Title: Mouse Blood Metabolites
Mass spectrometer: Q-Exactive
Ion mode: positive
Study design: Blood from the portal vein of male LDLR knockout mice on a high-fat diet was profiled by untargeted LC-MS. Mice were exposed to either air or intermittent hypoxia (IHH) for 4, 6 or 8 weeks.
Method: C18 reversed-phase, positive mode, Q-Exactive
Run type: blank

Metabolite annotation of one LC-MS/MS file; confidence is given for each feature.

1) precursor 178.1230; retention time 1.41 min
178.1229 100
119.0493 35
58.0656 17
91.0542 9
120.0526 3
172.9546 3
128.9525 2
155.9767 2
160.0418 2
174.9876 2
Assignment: Composition C11H16NO+; not identified further. Confidence 1.00.
Chance of each structure for C11H16NO [M]+: (3-formylphenyl)methyl-trimethylazanium, C[N+](C)(C)Cc1cccc(C=O)c1, p=0.18; (2-formylphenyl)methyl-trimethylazanium, C[N+](C)(C)Cc1ccccc1C=O, p=0.18; trimethyl(phenacyl)azanium, C[N+](C)(C)CC(=O)c1ccccc1, p=0.16; (4-formylphenyl)methyl-trimethylazanium, C[N+](C)(C)Cc1ccc(C=O)cc1, p=0.04; none of these, p=0.44
Fragment ions: 58.0656 = C3H8N+; 91.0542 = C7H7+ loss of C4H9NO; 119.0493 = C8H7O+ loss of C3H9N; 178.1229 = precursor

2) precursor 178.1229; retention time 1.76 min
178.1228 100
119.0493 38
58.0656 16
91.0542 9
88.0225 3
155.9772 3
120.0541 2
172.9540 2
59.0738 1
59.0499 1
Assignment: Composition C11H16NO+; not identified further. Likely class: Benzene and substituted derivatives. Confidence 1.00.
Chance of each structure for C11H16NO [M]+: (3-formylphenyl)methyl-trimethylazanium, C[N+](C)(C)Cc1cccc(C=O)c1, p=0.34; (2-formylphenyl)methyl-trimethylazanium, C[N+](C)(C)Cc1ccccc1C=O, p=0.27; trimethyl(phenacyl)azanium, C[N+](C)(C)CC(=O)c1ccccc1, p=0.16; (4-formylphenyl)methyl-trimethylazanium, C[N+](C)(C)Cc1ccc(C=O)cc1, p=0.04; none of these, p=0.19
Fragment ions: 58.0656 = C3H8N+; 91.0542 = C7H7+ loss of C4H9NO; 119.0493 = C8H7O+ loss of C3H9N; 178.1228 = precursor

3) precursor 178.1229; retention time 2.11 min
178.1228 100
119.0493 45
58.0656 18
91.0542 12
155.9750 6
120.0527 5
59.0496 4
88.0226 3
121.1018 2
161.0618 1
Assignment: Composition C11H16NO+; not identified further. Confidence 1.00.
Chance of each structure for C11H16NO [M]+: (3-formylphenyl)methyl-trimethylazanium, C[N+](C)(C)Cc1cccc(C=O)c1, p=0.34; (2-formylphenyl)methyl-trimethylazanium, C[N+](C)(C)Cc1ccccc1C=O, p=0.27; trimethyl(phenacyl)azanium, C[N+](C)(C)CC(=O)c1ccccc1, p=0.16; (4-formylphenyl)methyl-trimethylazanium, C[N+](C)(C)Cc1ccc(C=O)cc1, p=0.04; none of these, p=0.19
Fragment ions: 58.0656 = C3H8N+; 59.0496 = C3H7O+; 91.0542 = C7H7+ loss of C4H9NO; 119.0493 = C8H7O+ loss of C3H9N; 178.1228 = precursor

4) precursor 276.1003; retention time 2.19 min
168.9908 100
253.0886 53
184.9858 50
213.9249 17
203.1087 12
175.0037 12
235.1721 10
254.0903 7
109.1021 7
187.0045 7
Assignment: No confident match or formula.

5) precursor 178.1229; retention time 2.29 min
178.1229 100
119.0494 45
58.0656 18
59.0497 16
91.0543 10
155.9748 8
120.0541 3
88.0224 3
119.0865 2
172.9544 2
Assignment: Composition C11H16NO+; not identified further. Confidence 1.00.
Chance of each structure for C11H16NO [M]+: (3-formylphenyl)methyl-trimethylazanium, C[N+](C)(C)Cc1cccc(C=O)c1, p=0.34; (2-formylphenyl)methyl-trimethylazanium, C[N+](C)(C)Cc1ccccc1C=O, p=0.27; trimethyl(phenacyl)azanium, C[N+](C)(C)CC(=O)c1ccccc1, p=0.16; (4-formylphenyl)methyl-trimethylazanium, C[N+](C)(C)Cc1ccc(C=O)cc1, p=0.04; none of these, p=0.19
Fragment ions: 58.0656 = C3H8N+; 59.0497 = C3H7O+; 91.0543 = C7H7+ loss of C4H9NO; 119.0494 = C8H7O+ loss of C3H9N; 119.0865 = C9H11+ loss of C2H5NO; 178.1229 = precursor

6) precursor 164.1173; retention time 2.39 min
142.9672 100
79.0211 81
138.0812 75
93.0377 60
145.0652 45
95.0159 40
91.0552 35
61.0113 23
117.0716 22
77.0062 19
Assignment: Unknown.

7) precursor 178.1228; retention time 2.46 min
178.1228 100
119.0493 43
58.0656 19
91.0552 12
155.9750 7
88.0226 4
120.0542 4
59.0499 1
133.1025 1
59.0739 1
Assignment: Composition C11H16NO+; not identified further. Confidence 1.00.
Chance of each structure for C11H16NO [M]+: (3-formylphenyl)methyl-trimethylazanium, C[N+](C)(C)Cc1cccc(C=O)c1, p=0.34; (2-formylphenyl)methyl-trimethylazanium, C[N+](C)(C)Cc1ccccc1C=O, p=0.27; trimethyl(phenacyl)azanium, C[N+](C)(C)CC(=O)c1ccccc1, p=0.16; (4-formylphenyl)methyl-trimethylazanium, C[N+](C)(C)Cc1ccc(C=O)cc1, p=0.04; none of these, p=0.19
Fragment ions: 58.0656 = C3H8N+; 91.0552 = C7H7+ loss of C4H9NO; 119.0493 = C8H7O+ loss of C3H9N; 178.1228 = precursor

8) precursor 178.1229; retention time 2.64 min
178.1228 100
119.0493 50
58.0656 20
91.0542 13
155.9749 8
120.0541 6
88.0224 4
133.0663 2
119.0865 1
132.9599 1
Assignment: Composition C11H16NO+; not identified further. Confidence 1.00.
Chance of each structure for C11H16NO [M]+: (3-formylphenyl)methyl-trimethylazanium, C[N+](C)(C)Cc1cccc(C=O)c1, p=0.34; (2-formylphenyl)methyl-trimethylazanium, C[N+](C)(C)Cc1ccccc1C=O, p=0.27; trimethyl(phenacyl)azanium, C[N+](C)(C)CC(=O)c1ccccc1, p=0.16; (4-formylphenyl)methyl-trimethylazanium, C[N+](C)(C)Cc1ccc(C=O)cc1, p=0.04; none of these, p=0.19
Fragment ions: 58.0656 = C3H8N+; 91.0542 = C7H7+ loss of C4H9NO; 119.0493 = C8H7O+ loss of C3H9N; 178.1228 = precursor

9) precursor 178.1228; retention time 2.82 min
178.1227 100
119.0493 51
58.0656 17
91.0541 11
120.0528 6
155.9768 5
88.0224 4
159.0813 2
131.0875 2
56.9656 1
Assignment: Composition C11H16NO+; not identified further. Confidence 1.00.
Chance of each structure for C11H16NO [M]+: (3-formylphenyl)methyl-trimethylazanium, C[N+](C)(C)Cc1cccc(C=O)c1, p=0.34; (2-formylphenyl)methyl-trimethylazanium, C[N+](C)(C)Cc1ccccc1C=O, p=0.27; trimethyl(phenacyl)azanium, C[N+](C)(C)CC(=O)c1ccccc1, p=0.16; (4-formylphenyl)methyl-trimethylazanium, C[N+](C)(C)Cc1ccc(C=O)cc1, p=0.04; none of these, p=0.19
Fragment ions: 58.0656 = C3H8N+; 91.0541 = C7H7+ loss of C4H9NO; 119.0493 = C8H7O+ loss of C3H9N; 178.1227 = precursor

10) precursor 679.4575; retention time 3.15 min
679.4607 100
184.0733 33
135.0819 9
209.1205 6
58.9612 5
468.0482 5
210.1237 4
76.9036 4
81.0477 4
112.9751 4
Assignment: No confident match or formula.

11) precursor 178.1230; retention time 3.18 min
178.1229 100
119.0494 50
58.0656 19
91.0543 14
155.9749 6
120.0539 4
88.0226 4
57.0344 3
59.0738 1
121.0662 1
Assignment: Composition C11H16NO+; not identified further. Likely class: Benzene and substituted derivatives. Confidence 1.00.
Chance of each structure for C11H16NO [M]+: (3-formylphenyl)methyl-trimethylazanium, C[N+](C)(C)Cc1cccc(C=O)c1, p=0.34; (2-formylphenyl)methyl-trimethylazanium, C[N+](C)(C)Cc1ccccc1C=O, p=0.27; trimethyl(phenacyl)azanium, C[N+](C)(C)CC(=O)c1ccccc1, p=0.16; (4-formylphenyl)methyl-trimethylazanium, C[N+](C)(C)Cc1ccc(C=O)cc1, p=0.04; none of these, p=0.19
Fragment ions: 57.0344 = C3H5O+; 58.0656 = C3H8N+; 91.0543 = C7H7+ loss of C4H9NO; 119.0494 = C8H7O+ loss of C3H9N; 178.1229 = precursor

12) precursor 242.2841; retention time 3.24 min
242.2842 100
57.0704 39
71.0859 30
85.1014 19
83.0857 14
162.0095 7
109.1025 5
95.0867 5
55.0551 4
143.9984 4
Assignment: Composition C16H36N+; not identified further. Likely class: Organonitrogen compounds. Confidence 1.00.
Fragment ions: 55.0551 = C4H7+; 57.0704 = C4H9+; 71.0859 = C5H11+; 83.0857 = C6H11+; 85.1014 = C6H13+; 242.2842 = precursor

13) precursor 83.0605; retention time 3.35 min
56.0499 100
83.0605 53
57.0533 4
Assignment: Ion C4H7N2+, likely [M+H]+ of C4H6N2; structure open. Confidence 0.95.
Chance of each structure for C4H6N2 [M+H]+: Fomepizole, Cc1cn[nH]c1, p=0.39; 4-methylimidazole, Cc1cnc[nH]1, p=0.09; none of these, p=0.52
Fragment ions: 56.0499 = C3H6N+ loss of HCN; 83.0605 = precursor

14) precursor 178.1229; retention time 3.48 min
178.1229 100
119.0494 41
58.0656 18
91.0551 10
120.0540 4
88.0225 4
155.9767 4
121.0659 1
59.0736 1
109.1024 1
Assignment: Composition C11H16NO+; not identified further. Likely class: Benzene and substituted derivatives. Confidence 1.00.
Chance of each structure for C11H16NO [M]+: (3-formylphenyl)methyl-trimethylazanium, C[N+](C)(C)Cc1cccc(C=O)c1, p=0.34; (2-formylphenyl)methyl-trimethylazanium, C[N+](C)(C)Cc1ccccc1C=O, p=0.27; trimethyl(phenacyl)azanium, C[N+](C)(C)CC(=O)c1ccccc1, p=0.16; (4-formylphenyl)methyl-trimethylazanium, C[N+](C)(C)Cc1ccc(C=O)cc1, p=0.04; none of these, p=0.19
Fragment ions: 58.0656 = C3H8N+; 91.0551 = C7H7+ loss of C4H9NO; 119.0494 = C8H7O+ loss of C3H9N; 178.1229 = precursor

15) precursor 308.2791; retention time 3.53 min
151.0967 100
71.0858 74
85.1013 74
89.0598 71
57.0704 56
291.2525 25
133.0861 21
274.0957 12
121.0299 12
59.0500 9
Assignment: Ion C16H38NO4+, likely [M+NH4]+ of C16H34O4; structure open. Likely class: Organooxygen compounds. Confidence 0.95.
Chance of each structure for C16H34O4 [M+NH4]+: 2-[2-(2-decoxyethoxy)ethoxy]ethanol, CCCCCCCCCCOCCOCCOCCO, p=0.49; 2-[2-[2-(8-methylnonoxy)ethoxy]ethoxy]ethanol, CC(C)CCCCCCCOCCOCCOCCO, p=0.14; 2-[2-[2-(3-methylnonoxy)ethoxy]ethoxy]ethanol, CCCCCCC(C)CCOCCOCCOCCO, p=0.06; 2-[2-[2-(7-methylnonoxy)ethoxy]ethoxy]ethanol, CCC(C)CCCCCCOCCOCCOCCO, p=0.04; none of these, p=0.27
Fragment ions: 57.0704 = C4H9+; 59.0500 = C3H7O+; 71.0858 = C5H11+; 85.1013 = C6H13+; 151.0967 = C6H15O4+; 291.2525 = C16H35O4+ loss of NH3

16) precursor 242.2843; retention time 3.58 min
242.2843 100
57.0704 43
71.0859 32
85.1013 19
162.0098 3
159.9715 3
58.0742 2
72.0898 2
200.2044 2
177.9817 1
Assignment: Composition C16H36N+; not identified further. Likely class: Organonitrogen compounds. Confidence 1.00.
Fragment ions: 57.0704 = C4H9+; 71.0859 = C5H11+; 85.1013 = C6H13+; 242.2843 = precursor

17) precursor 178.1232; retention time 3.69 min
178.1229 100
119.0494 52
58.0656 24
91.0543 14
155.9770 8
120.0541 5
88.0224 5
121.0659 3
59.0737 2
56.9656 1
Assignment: Composition C11H16NO+; not identified further. Confidence 1.00.
Chance of each structure for C11H16NO [M]+: (3-formylphenyl)methyl-trimethylazanium, C[N+](C)(C)Cc1cccc(C=O)c1, p=0.34; (2-formylphenyl)methyl-trimethylazanium, C[N+](C)(C)Cc1ccccc1C=O, p=0.27; trimethyl(phenacyl)azanium, C[N+](C)(C)CC(=O)c1ccccc1, p=0.16; (4-formylphenyl)methyl-trimethylazanium, C[N+](C)(C)Cc1ccc(C=O)cc1, p=0.04; none of these, p=0.19
Fragment ions: 58.0656 = C3H8N+; 91.0543 = C7H7+ loss of C4H9NO; 119.0494 = C8H7O+ loss of C3H9N; 121.0659 = C8H9O+ loss of C3H7N; 178.1229 = precursor

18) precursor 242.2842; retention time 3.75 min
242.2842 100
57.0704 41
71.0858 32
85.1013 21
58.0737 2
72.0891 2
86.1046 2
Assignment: Composition C16H36N+; not identified further. Likely class: Organonitrogen compounds. Confidence 1.00.
Fragment ions: 57.0704 = C4H9+; 71.0858 = C5H11+; 85.1013 = C6H13+; 242.2842 = precursor

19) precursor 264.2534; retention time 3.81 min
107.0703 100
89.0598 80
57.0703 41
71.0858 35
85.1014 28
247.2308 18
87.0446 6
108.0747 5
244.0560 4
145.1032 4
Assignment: Ion C14H34NO3+, likely [M+NH4]+ of C14H30O3; structure open. Confidence 0.95.
Chance of each structure for C14H30O3 [M+NH4]+: 2-(2-decoxyethoxy)ethanol, CCCCCCCCCCOCCOCCO, p=0.24; 2-[2-(8-methylnonoxy)ethoxy]ethanol, CC(C)CCCCCCCOCCOCCO, p=0.08; 2-[2-(7-methylnonoxy)ethoxy]ethanol, CCC(C)CCCCCCOCCOCCO, p=0.04; none of these, p=0.64
Fragment ions: 57.0703 = C4H9+; 71.0858 = C5H11+; 85.1014 = C6H13+; 87.0446 = C4H7O2+; 107.0703 = C4H11O3+

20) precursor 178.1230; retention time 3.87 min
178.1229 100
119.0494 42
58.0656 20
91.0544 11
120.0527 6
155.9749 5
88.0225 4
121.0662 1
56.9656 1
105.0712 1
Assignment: Composition C11H16NO+; not identified further. Likely class: Benzene and substituted derivatives. Confidence 1.00.
Chance of each structure for C11H16NO [M]+: (3-formylphenyl)methyl-trimethylazanium, C[N+](C)(C)Cc1cccc(C=O)c1, p=0.34; (2-formylphenyl)methyl-trimethylazanium, C[N+](C)(C)Cc1ccccc1C=O, p=0.27; trimethyl(phenacyl)azanium, C[N+](C)(C)CC(=O)c1ccccc1, p=0.16; (4-formylphenyl)methyl-trimethylazanium, C[N+](C)(C)Cc1ccc(C=O)cc1, p=0.04; none of these, p=0.19
Fragment ions: 58.0656 = C3H8N+; 91.0544 = C7H7+ loss of C4H9NO; 119.0494 = C8H7O+ loss of C3H9N; 178.1229 = precursor

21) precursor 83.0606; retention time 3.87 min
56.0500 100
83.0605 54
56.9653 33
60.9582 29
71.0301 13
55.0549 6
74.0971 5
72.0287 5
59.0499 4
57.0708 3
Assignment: Ion C4H7N2+, likely [M+H]+ of C4H6N2; structure open. Likely class: Azoles. Confidence 0.95.
Chance of each structure for C4H6N2 [M+H]+: Fomepizole, Cc1cn[nH]c1, p=0.63; 4-methylimidazole, Cc1cnc[nH]1, p=0.07; none of these, p=0.30
Fragment ions: 56.0500 = C3H6N+ loss of HCN; 83.0605 = precursor

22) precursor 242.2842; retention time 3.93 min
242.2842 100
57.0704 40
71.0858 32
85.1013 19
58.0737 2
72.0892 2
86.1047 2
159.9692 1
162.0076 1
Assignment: Composition C16H36N+; not identified further. Likely class: Organonitrogen compounds. Confidence 1.00.
Fragment ions: 57.0704 = C4H9+; 71.0858 = C5H11+; 85.1013 = C6H13+; 242.2842 = precursor

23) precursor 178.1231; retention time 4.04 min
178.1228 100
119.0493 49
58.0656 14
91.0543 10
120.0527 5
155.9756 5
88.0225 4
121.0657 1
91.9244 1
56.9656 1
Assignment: Composition C11H16NO+; not identified further. Confidence 1.00.
Chance of each structure for C11H16NO [M]+: (3-formylphenyl)methyl-trimethylazanium, C[N+](C)(C)Cc1cccc(C=O)c1, p=0.34; (2-formylphenyl)methyl-trimethylazanium, C[N+](C)(C)Cc1ccccc1C=O, p=0.27; trimethyl(phenacyl)azanium, C[N+](C)(C)CC(=O)c1ccccc1, p=0.16; (4-formylphenyl)methyl-trimethylazanium, C[N+](C)(C)Cc1ccc(C=O)cc1, p=0.04; none of these, p=0.19
Fragment ions: 58.0656 = C3H8N+; 91.0543 = C7H7+ loss of C4H9NO; 119.0493 = C8H7O+ loss of C3H9N; 178.1228 = precursor

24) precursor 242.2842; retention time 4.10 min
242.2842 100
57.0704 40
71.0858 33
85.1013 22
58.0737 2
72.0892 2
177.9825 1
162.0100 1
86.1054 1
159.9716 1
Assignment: Composition C16H36N+; not identified further. Likely class: Organonitrogen compounds. Confidence 1.00.
Fragment ions: 57.0704 = C4H9+; 71.0858 = C5H11+; 85.1013 = C6H13+; 242.2842 = precursor

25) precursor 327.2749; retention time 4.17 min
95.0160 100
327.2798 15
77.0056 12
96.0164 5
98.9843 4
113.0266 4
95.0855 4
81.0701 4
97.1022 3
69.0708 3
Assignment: Unassigned.

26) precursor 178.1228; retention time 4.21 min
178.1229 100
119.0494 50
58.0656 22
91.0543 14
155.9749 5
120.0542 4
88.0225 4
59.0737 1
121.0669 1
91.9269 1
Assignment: Composition C11H16NO+; not identified further. Likely class: Benzene and substituted derivatives. Confidence 1.00.
Chance of each structure for C11H16NO [M]+: (3-formylphenyl)methyl-trimethylazanium, C[N+](C)(C)Cc1cccc(C=O)c1, p=0.34; (2-formylphenyl)methyl-trimethylazanium, C[N+](C)(C)Cc1ccccc1C=O, p=0.27; trimethyl(phenacyl)azanium, C[N+](C)(C)CC(=O)c1ccccc1, p=0.16; (4-formylphenyl)methyl-trimethylazanium, C[N+](C)(C)Cc1ccc(C=O)cc1, p=0.04; none of these, p=0.19
Fragment ions: 58.0656 = C3H8N+; 91.0543 = C7H7+ loss of C4H9NO; 119.0494 = C8H7O+ loss of C3H9N; 178.1229 = precursor

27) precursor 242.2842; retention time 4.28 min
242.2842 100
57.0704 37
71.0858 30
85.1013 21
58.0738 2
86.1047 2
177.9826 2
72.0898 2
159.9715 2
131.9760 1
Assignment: Composition C16H36N+; not identified further. Likely class: Organonitrogen compounds. Confidence 1.00.
Fragment ions: 57.0704 = C4H9+; 71.0858 = C5H11+; 85.1013 = C6H13+; 242.2842 = precursor

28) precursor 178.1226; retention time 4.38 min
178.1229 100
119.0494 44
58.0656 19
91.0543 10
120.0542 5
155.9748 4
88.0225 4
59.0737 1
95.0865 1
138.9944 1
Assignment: Composition C11H16NO+; not identified further. Likely class: Benzene and substituted derivatives. Confidence 1.00.
Chance of each structure for C11H16NO [M]+: (3-formylphenyl)methyl-trimethylazanium, C[N+](C)(C)Cc1cccc(C=O)c1, p=0.34; (2-formylphenyl)methyl-trimethylazanium, C[N+](C)(C)Cc1ccccc1C=O, p=0.27; trimethyl(phenacyl)azanium, C[N+](C)(C)CC(=O)c1ccccc1, p=0.16; (4-formylphenyl)methyl-trimethylazanium, C[N+](C)(C)Cc1ccc(C=O)cc1, p=0.04; none of these, p=0.19
Fragment ions: 58.0656 = C3H8N+; 91.0543 = C7H7+ loss of C4H9NO; 119.0494 = C8H7O+ loss of C3H9N; 178.1229 = precursor

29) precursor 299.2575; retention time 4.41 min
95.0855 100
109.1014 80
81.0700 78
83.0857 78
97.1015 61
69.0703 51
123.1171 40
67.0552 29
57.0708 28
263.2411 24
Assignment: Composition C18H35O3+; not identified further. Likely class: Fatty Acyls. Confidence 1.00.
Fragment ions: 57.0708 = C4H9+; 67.0552 = C5H7+; 69.0703 = C5H9+; 81.0700 = C6H9+; 83.0857 = C6H11+; 95.0855 = C7H11+; 97.1015 = C7H13+; 109.1014 = C8H13+; 123.1171 = C9H15+

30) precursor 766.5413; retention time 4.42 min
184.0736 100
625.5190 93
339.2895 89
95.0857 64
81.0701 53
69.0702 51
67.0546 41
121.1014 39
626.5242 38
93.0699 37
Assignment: Composition C43H77NO8P+; not identified further. Likely class: Glycerophospholipids. Confidence 1.00.
Fragment ions: 67.0546 = C5H7+; 69.0702 = C5H9+; 81.0701 = C6H9+; 93.0699 = C7H9+; 95.0857 = C7H11+; 121.1014 = C9H13+; 184.0736 = C5H15NO4P+; 339.2895 = C21H39O3+; 625.5190 = C41H69O4+

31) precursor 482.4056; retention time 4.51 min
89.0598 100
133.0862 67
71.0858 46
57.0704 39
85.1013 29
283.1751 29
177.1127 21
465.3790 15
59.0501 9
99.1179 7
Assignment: Ion C25H56NO7+, likely [M+NH4]+ of C25H52O7; structure open. Likely class: Organooxygen compounds. Confidence 0.99.
Chance of each structure for C25H52O7 [M+NH4]+: CCCCCCCCCCCCCOCCOCCOCCOCCOCCOCCO, p=0.30; CC(C)CCCCCCCCCCOCCOCCOCCOCCOCCOCCO, p=0.11; none of these, p=0.59
Fragment ions: 57.0704 = C4H9+; 59.0501 = C3H7O+; 71.0858 = C5H11+; 85.1013 = C6H13+; 99.1179 = C7H15+; 283.1751 = C12H27O7+; 465.3790 = C25H53O7+ loss of NH3

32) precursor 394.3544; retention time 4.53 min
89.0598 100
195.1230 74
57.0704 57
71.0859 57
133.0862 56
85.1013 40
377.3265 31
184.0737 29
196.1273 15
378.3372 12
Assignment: Ion C21H48NO5+, likely [M+NH4]+ of C21H44O5; structure open. Likely class: Organooxygen compounds. Confidence 0.98.
Chance of each structure for C21H44O5 [M+NH4]+: 2-[2-[2-(2-tridecoxyethoxy)ethoxy]ethoxy]ethanol, CCCCCCCCCCCCCOCCOCCOCCOCCO, p=0.30; 2-[2-[2-[2-(11-methyldodecoxy)ethoxy]ethoxy]ethoxy]ethanol, CC(C)CCCCCCCCCCOCCOCCOCCOCCO, p=0.05; none of these, p=0.65
Fragment ions: 57.0704 = C4H9+; 71.0859 = C5H11+; 85.1013 = C6H13+; 195.1230 = C8H19O5+; 377.3265 = C21H45O5+ loss of NH3

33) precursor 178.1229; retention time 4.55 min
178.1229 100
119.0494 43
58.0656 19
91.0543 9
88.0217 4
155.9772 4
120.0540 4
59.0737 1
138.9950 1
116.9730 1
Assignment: Composition C11H16NO+; not identified further. Likely class: Benzene and substituted derivatives. Confidence 1.00.
Chance of each structure for C11H16NO [M]+: (3-formylphenyl)methyl-trimethylazanium, C[N+](C)(C)Cc1cccc(C=O)c1, p=0.34; (2-formylphenyl)methyl-trimethylazanium, C[N+](C)(C)Cc1ccccc1C=O, p=0.27; trimethyl(phenacyl)azanium, C[N+](C)(C)CC(=O)c1ccccc1, p=0.16; (4-formylphenyl)methyl-trimethylazanium, C[N+](C)(C)Cc1ccc(C=O)cc1, p=0.04; none of these, p=0.19
Fragment ions: 58.0656 = C3H8N+; 91.0543 = C7H7+ loss of C4H9NO; 119.0494 = C8H7O+ loss of C3H9N; 178.1229 = precursor

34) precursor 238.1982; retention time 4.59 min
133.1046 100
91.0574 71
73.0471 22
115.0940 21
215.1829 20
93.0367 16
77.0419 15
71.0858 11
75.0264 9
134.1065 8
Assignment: Unassigned.

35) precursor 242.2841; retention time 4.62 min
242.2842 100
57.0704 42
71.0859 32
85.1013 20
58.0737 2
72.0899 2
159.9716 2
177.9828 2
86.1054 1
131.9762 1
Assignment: Composition C16H36N+; not identified further. Likely class: Organonitrogen compounds. Confidence 1.00.
Fragment ions: 57.0704 = C4H9+; 71.0859 = C5H11+; 85.1013 = C6H13+; 242.2842 = precursor

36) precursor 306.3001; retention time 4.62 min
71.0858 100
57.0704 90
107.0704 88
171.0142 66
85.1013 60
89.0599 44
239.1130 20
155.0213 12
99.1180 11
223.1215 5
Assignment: Ion C17H40NO3+, likely [M+NH4]+ of C17H36O3; structure open. Likely class: Organooxygen compounds. Confidence 0.95.
Chance of each structure for C17H36O3 [M+NH4]+: 2-(2-tridecoxyethoxy)ethanol, CCCCCCCCCCCCCOCCOCCO, p=0.16; none of these, p=0.84
Fragment ions: 57.0704 = C4H9+; 71.0858 = C5H11+; 85.1013 = C6H13+; 99.1180 = C7H15+; 107.0704 = C4H11O3+

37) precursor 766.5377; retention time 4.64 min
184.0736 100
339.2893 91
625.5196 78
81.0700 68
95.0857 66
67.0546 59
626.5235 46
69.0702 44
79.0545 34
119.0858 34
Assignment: Composition C43H77NO8P+; not identified further. Likely class: Glycerophospholipids. Confidence 0.99.
Fragment ions: 67.0546 = C5H7+; 69.0702 = C5H9+; 79.0545 = C6H7+; 81.0700 = C6H9+; 95.0857 = C7H11+; 119.0858 = C9H11+; 184.0736 = C5H15NO4P+; 339.2893 = C21H39O3+; 625.5196 = C41H69O4+; 626.5235 = C37H73NO4P+

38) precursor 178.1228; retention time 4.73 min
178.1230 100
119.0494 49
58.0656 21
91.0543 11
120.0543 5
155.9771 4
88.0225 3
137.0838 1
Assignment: Composition C11H16NO+; not identified further. Likely class: Benzene and substituted derivatives. Confidence 1.00.
Chance of each structure for C11H16NO [M]+: (3-formylphenyl)methyl-trimethylazanium, C[N+](C)(C)Cc1cccc(C=O)c1, p=0.34; (2-formylphenyl)methyl-trimethylazanium, C[N+](C)(C)Cc1ccccc1C=O, p=0.27; trimethyl(phenacyl)azanium, C[N+](C)(C)CC(=O)c1ccccc1, p=0.16; (4-formylphenyl)methyl-trimethylazanium, C[N+](C)(C)Cc1ccc(C=O)cc1, p=0.04; none of these, p=0.19
Fragment ions: 58.0656 = C3H8N+; 91.0543 = C7H7+ loss of C4H9NO; 119.0494 = C8H7O+ loss of C3H9N; 178.1230 = precursor
